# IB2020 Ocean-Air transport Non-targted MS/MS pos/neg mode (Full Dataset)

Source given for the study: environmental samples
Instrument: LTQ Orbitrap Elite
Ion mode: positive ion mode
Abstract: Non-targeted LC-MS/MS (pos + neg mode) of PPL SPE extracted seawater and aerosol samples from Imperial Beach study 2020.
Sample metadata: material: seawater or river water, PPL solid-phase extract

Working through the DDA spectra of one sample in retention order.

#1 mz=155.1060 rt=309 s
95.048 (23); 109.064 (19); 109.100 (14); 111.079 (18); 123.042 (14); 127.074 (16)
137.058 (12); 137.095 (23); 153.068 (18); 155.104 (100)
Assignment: Composition C9H15O2+; not identified further.
Peaks: 155.104: precursor; 137.095: C9H13O+ loss of H2O; 127.074: C7H11O2+ loss of C2H4; 111.079: C7H11O+ loss of C2H4O; 109.100: C8H13+ loss of CH2O2; 109.064: C7H9O+ loss of C2H6O; 95.048: C6H7O+ loss of C3H8O

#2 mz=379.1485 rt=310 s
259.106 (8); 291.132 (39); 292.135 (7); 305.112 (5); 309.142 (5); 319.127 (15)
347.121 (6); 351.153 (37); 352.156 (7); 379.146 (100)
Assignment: Best ion formula, uncertain: C18H23N2O7+.
Peaks: 379.146: precursor; 351.153: C17H23N2O6+ loss of CO; 347.121: C17H19N2O6+ loss of CH4O; 319.127: C16H19N2O5+ loss of C2H4O2; 309.142: C15H21N2O5+ loss of C3H2O2; 305.112: C15H17N2O5+ loss of C3H6O2; 291.132: C15H19N2O4+ loss of C3H4O3; 259.106: C14H15N2O3+

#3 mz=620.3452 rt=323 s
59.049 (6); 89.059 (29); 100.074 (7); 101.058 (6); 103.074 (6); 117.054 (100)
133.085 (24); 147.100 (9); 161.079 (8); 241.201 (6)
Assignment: Likely formula C26H50O15 ([M+NH4]+, ion C26H54NO15+).
Peaks: 161.079: C7H13O4+; 147.100: C7H15O3+; 133.085: C6H13O3+; 117.054: C5H9O3+; 103.074: C5H11O2+; 101.058: C5H9O2+; 89.059: C4H9O2+; 59.049: C3H7O+
Candidates for C26H50O15 [M+NH4]+, with the chance of each: COC(=O)COCCOCCOCCOCCOCCOCCOCCOCCOCCOCCOCC(=O)OC: 45%; O=C(O)CCOCCOCCOCCOCCOCCOCCOCCOCCOCCOCCOCCC(=O)O: 24%; not listed: 31%

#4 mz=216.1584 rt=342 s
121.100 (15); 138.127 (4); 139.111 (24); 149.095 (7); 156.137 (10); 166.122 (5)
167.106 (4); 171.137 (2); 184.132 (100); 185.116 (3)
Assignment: Likely formula C11H21NO3 ([M+H]+, ion C11H22NO3+). Class: Fatty Acyls.
Peaks: 184.132: C10H18NO2+ loss of CH4O; 167.106: C10H15O2+ loss of CH7NO; 166.122: C10H16NO+ loss of CH6O2; 156.137: C9H18NO+ loss of C2H4O2; 149.095: C10H13O+ loss of CH9NO2; 139.111: C9H15O+ loss of C2H7NO2; 121.100: C9H13+ loss of C2H9NO3

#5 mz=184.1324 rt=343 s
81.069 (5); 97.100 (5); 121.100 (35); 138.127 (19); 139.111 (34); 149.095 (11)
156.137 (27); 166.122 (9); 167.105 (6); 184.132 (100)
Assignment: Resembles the [M+H-H2O]+ spectrum of Sebacic acid (O=C(O)CCCCCCCCC(=O)O, m/z 185.1172); the precursor differs by +HN -O. Ion formula C10H18NO2+. Probably O replaced by NH (such as acid to amide); the site is not known. The formula is firmer than the structure. May be an in-source fragment of 4.
Peaks: 184.132: precursor; 167.105: C10H15O2+ loss of NH3; 166.122: C10H16NO+ loss of H2O; 156.137: C9H18NO+ loss of CO; 149.095: C10H13O+ loss of H2O + NH3; 139.111: C9H15O+ loss of CH3NO; 138.127: C9H16N+ loss of CH2O2; 121.100: C9H13+ loss of CH5NO2; 97.100: C7H13+ loss of C3H5NO2; 81.069: C6H9+

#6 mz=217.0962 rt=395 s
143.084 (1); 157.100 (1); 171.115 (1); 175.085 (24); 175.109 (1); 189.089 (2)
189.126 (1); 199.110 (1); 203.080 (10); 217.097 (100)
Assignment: Likely formula C12H12N2O2 ([M+H]+, ion C12H13N2O2+). Class: Diazanaphthalenes.
Peaks: 217.097: precursor; 203.080: C11H11N2O2+ loss of CH2; 175.085: C10H11N2O+ loss of C2H2O

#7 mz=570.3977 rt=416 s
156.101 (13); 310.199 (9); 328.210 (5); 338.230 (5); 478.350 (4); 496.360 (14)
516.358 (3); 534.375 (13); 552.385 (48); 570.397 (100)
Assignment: Likely formula C31H55NO8 ([M+H]+, ion C31H56NO8+).
Peaks: 570.397: precursor; 552.385: C31H54NO7+ loss of H2O; 534.375: C31H52NO6+ loss of 2 H2O; 496.360: C28H50NO6+ loss of C3H6O2; 478.350: C28H48NO5+ loss of C3H8O3; 338.230: C19H32NO4+; 328.210: C17H30NO5+; 310.199: C17H28NO4+; 156.101: C8H14NO2+

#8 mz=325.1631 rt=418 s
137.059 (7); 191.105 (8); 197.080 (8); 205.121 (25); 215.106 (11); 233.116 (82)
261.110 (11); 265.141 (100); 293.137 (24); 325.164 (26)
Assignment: Likely formula C17H24O6 ([M+H]+, ion C17H25O6+).
Peaks: 325.164: precursor; 293.137: C16H21O5+ loss of CH4O; 265.141: C15H21O4+ loss of C2H4O2; 261.110: C15H17O4+ loss of C2H8O2; 233.116: C14H17O3+ loss of C3H8O3; 215.106: C14H15O2+; 205.121: C13H17O2+; 197.080: C10H13O4+; 191.105: C12H15O2+; 137.059: C8H9O2+

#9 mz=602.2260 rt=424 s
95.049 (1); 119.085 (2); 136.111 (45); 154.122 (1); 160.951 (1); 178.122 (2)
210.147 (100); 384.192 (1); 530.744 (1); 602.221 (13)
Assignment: No confident match or formula.

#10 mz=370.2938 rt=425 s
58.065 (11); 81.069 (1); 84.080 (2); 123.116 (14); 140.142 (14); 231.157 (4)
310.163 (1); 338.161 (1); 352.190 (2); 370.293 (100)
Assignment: Composition C21H40NO4+; not identified further.
Peaks: 370.293: precursor; 231.157: C12H23O4+; 140.142: C9H18N+; 123.116: C9H15+; 84.080: C5H10N+; 81.069: C6H9+; 58.065: C3H8N+

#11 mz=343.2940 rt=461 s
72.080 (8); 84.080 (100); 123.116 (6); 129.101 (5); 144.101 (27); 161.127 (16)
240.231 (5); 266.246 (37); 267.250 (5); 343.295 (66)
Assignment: Level 3: related to the [M+H]+ ion of Lys-C12:0, CCCCCCCCCCCC(=O)NC(CCCCN)C(=O)O, with +CH2 (+14.0157 Da). Ion C19H39N2O3+, neutral C19H38N2O3. Most simply one more CH2 (methylated form or homolog), position undetermined. Treat the relationship as a lead only.
Peaks: 343.295: precursor; 266.246: C17H32NO+ loss of C2H7NO2; 161.127: C7H17N2O2+; 144.101: C7H14NO2+; 129.101: C6H13N2O+; 123.116: C9H15+; 84.080: C5H10N+

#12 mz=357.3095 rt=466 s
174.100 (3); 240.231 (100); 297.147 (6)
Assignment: Composition C20H41N2O3+; not identified further.
Peaks: 240.231: C15H30NO+
Candidates for C20H41N2O3 [M]+, with the chance of each: CCCCCCCCCCCC(=O)NCCC[N+](C)(C)CC(=O)OC: 11%; not listed: 89%

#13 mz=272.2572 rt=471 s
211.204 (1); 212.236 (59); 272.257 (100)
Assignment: Likely formula C16H33NO2 ([M+H]+, ion C16H34NO2+).
Peaks: 272.257: precursor; 212.236: C14H30N+ loss of C2H4O2

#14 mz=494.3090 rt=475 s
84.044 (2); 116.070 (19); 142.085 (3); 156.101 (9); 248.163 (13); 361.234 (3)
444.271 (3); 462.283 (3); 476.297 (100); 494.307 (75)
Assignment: Composition C27H44NO7+; not identified further.
Peaks: 494.307: precursor; 476.297: C27H42NO6+ loss of H2O; 248.163: C15H22NO2+; 156.101: C8H14NO2+; 116.070: C5H10NO2+

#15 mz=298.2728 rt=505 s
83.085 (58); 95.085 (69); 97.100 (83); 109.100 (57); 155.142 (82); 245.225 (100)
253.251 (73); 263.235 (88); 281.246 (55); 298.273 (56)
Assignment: Composition C18H36NO2+; not identified further.
Peaks: 298.273: precursor; 281.246: C18H33O2+ loss of NH3; 263.235: C18H31O+ loss of H2O + NH3; 253.251: C17H33O+ loss of CH3NO; 245.225: C18H29+ loss of 2 H2O + NH3; 155.142: C10H19O+; 109.100: C8H13+; 97.100: C7H13+; 95.085: C7H11+; 83.085: C6H11+

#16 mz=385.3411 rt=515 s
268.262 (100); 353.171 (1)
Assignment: Composition C22H45N2O3+; not identified further.
Peaks: 268.262: C17H34NO+
Candidates for C22H45N2O3 [M]+, with the chance of each: CCCCCCCCCCCCCC(=O)NCCC[N+](C)(C)CC(=O)OC: 11%; not listed: 89%

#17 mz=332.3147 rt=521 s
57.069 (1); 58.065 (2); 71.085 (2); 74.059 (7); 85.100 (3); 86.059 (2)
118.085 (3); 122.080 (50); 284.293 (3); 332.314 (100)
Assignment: Best ion formula, uncertain: C19H42NO3+.
Peaks: 332.314: precursor; 284.293: C18H38NO+ loss of CH4O2; 122.080: C4H12NO3+; 118.085: C5H12NO2+; 86.059: C4H8NO+; 85.100: C6H13+; 74.059: C3H8NO+; 71.085: C5H11+

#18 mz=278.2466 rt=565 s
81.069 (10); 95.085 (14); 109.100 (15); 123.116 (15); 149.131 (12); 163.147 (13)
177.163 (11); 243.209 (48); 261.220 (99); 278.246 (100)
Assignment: Composition C18H32NO+; not identified further.
Peaks: 278.246: precursor; 261.220: C18H29O+ loss of NH3; 243.209: C18H27+ loss of H2O + NH3; 177.163: C13H21+; 163.147: C12H19+; 149.131: C11H17+; 123.116: C9H15+; 109.100: C8H13+; 95.085: C7H11+; 81.069: C6H9+

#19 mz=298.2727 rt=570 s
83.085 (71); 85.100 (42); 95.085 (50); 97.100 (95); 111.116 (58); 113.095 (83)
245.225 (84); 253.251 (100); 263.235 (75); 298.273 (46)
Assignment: Composition C18H36NO2+; not identified further.
Peaks: 298.273: precursor; 263.235: C18H31O+ loss of H2O + NH3; 253.251: C17H33O+ loss of CH3NO; 245.225: C18H29+ loss of 2 H2O + NH3; 113.095: C7H13O+; 111.116: C8H15+; 97.100: C7H13+; 95.085: C7H11+; 85.100: C6H13+; 83.085: C6H11+

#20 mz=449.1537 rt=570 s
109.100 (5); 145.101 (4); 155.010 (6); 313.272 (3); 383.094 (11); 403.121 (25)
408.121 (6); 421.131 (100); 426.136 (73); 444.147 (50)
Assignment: Unknown.

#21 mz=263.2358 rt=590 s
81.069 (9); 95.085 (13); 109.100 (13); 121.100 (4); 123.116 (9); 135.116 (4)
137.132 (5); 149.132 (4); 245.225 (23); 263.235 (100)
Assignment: Composition C18H31O+; not identified further.
Peaks: 263.235: precursor; 245.225: C18H29+ loss of H2O; 149.132: C11H17+; 137.132: C10H17+; 135.116: C10H15+; 123.116: C9H15+; 121.100: C9H13+; 109.100: C8H13+; 95.085: C7H11+; 81.069: C6H9+

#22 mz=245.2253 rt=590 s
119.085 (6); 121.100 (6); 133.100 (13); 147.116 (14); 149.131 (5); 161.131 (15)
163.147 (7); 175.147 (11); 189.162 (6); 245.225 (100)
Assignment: Composition C18H29+; not identified further. Possibly formed in the source. May be an in-source fragment of 21.
Peaks: 245.225: precursor; 189.162: C14H21+ loss of C4H8; 175.147: C13H19+ loss of C5H10; 163.147: C12H19+ loss of C6H10; 161.131: C12H17+ loss of C6H12; 149.131: C11H17+ loss of C7H12; 147.116: C11H15+ loss of C7H14; 133.100: C10H13+; 121.100: C9H13+; 119.085: C9H11+

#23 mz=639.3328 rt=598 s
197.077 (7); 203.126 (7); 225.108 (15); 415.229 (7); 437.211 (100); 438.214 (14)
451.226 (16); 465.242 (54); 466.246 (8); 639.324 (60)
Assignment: Unassigned.

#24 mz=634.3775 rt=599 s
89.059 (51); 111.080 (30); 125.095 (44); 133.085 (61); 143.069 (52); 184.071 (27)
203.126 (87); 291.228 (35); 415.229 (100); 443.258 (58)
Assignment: Likely formula C31H52O12 ([M+NH4]+, ion C31H56NO12+).
Peaks: 415.229: C21H35O8+; 203.126: C10H19O4+; 184.071: C9H12O4+•; 143.069: C7H11O3+; 133.085: C6H13O3+; 125.095: C8H13O+; 111.080: C7H11O+; 89.059: C4H9O2+

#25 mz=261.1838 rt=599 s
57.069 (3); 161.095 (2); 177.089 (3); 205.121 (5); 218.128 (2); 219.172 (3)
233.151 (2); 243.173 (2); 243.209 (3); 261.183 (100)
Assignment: Composition C17H25O2+; not identified further.
Peaks: 261.183: precursor; 243.173: C17H23O+ loss of H2O; 233.151: C15H21O2+ loss of C2H4; 219.172: C15H23O+ loss of C2H2O; 218.128: C14H18O2+•; 205.121: C13H17O2+ loss of C4H8; 177.089: C11H13O2+ loss of C6H12; 161.095: C11H13O+; 57.069: C4H9+

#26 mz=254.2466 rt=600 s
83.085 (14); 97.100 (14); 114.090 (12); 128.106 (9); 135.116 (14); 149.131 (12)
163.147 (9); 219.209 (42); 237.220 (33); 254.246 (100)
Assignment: Likely formula C16H31NO ([M+H]+, ion C16H32NO+). Class: Fatty Acyls.
Peaks: 254.246: precursor; 237.220: C16H29O+ loss of NH3; 219.209: C16H27+ loss of H2O + NH3; 135.116: C10H15+; 128.106: C7H14NO+; 114.090: C6H12NO+; 97.100: C7H13+; 83.085: C6H11+

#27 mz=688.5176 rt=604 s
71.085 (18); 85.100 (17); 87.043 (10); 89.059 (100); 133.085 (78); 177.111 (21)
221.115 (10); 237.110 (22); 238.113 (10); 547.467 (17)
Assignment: Likely formula C34H70O12 ([M+NH4]+, ion C34H74NO12+).
Peaks: 237.110: C13H17O4+; 221.115: C13H17O3+; 177.111: C8H17O4+; 133.085: C6H13O3+; 89.059: C4H9O2+; 87.043: C4H7O2+; 85.100: C6H13+; 71.085: C5H11+
Candidates for C34H70O12 [M+NH4]+, with the chance of each: CCCCCCCCCCCCOCCOCCOCCOCCOCCOCCOCCOCCOCCOCCOCCO: 44%; not listed: 56%

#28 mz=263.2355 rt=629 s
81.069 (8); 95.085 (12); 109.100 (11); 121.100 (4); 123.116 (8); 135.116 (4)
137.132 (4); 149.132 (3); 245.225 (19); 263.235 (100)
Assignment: Composition C18H31O+; not identified further. Class: Fatty Acyls.
Peaks: 263.235: precursor; 245.225: C18H29+ loss of H2O; 149.132: C11H17+; 137.132: C10H17+; 135.116: C10H15+; 123.116: C9H15+; 121.100: C9H13+; 109.100: C8H13+; 95.085: C7H11+; 81.069: C6H9+

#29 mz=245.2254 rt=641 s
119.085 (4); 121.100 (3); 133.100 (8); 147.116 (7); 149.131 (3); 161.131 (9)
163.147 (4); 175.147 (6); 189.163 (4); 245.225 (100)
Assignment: Composition C18H29+; not identified further. Possibly formed in the source.
Peaks: 245.225: precursor; 189.163: C14H21+ loss of C4H8; 175.147: C13H19+ loss of C5H10; 163.147: C12H19+ loss of C6H10; 161.131: C12H17+ loss of C6H12; 149.131: C11H17+ loss of C7H12; 147.116: C11H15+ loss of C7H14; 133.100: C10H13+; 121.100: C9H13+; 119.085: C9H11+

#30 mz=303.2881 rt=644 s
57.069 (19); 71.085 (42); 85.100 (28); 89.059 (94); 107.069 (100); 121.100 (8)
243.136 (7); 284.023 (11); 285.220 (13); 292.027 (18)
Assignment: Likely formula C18H38O3 ([M+H]+, ion C18H39O3+).
Peaks: 121.100: C9H13+; 107.069: C4H11O3+; 85.100: C6H13+; 71.085: C5H11+; 57.069: C4H9+
Candidates for C18H38O3 [M+H]+, with the chance of each: 2-(2-tetradecoxyethoxy)ethanol, CCCCCCCCCCCCCCOCCOCCO: 22%; not listed: 78%

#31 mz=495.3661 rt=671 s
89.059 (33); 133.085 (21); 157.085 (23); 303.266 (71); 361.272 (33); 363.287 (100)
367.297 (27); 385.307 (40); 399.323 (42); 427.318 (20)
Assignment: Likely formula C29H50O6 ([M+H]+, ion C29H51O6+).
Peaks: 427.318: C28H43O3+ loss of CH8O3; 399.323: C27H43O2+ loss of C2H8O4; 385.307: C26H41O2+; 367.297: C26H39O+; 363.287: C23H39O3+; 361.272: C23H37O3+; 303.266: C21H35O+; 157.085: C8H13O3+

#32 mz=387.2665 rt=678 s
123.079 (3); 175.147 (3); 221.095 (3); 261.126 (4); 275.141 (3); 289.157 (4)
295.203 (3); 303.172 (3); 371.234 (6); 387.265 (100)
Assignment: Level 4: C28H35O+.
Peaks: 387.265: precursor; 371.234: C27H31O+ loss of CH4; 303.172: C22H23O+ loss of C6H12; 295.203: C21H27O+ loss of C7H8; 289.157: C21H21O+ loss of C7H14; 275.141: C20H19O+; 261.126: C19H17O+; 221.095: C16H13O+; 175.147: C13H19+; 123.079: C8H11O+
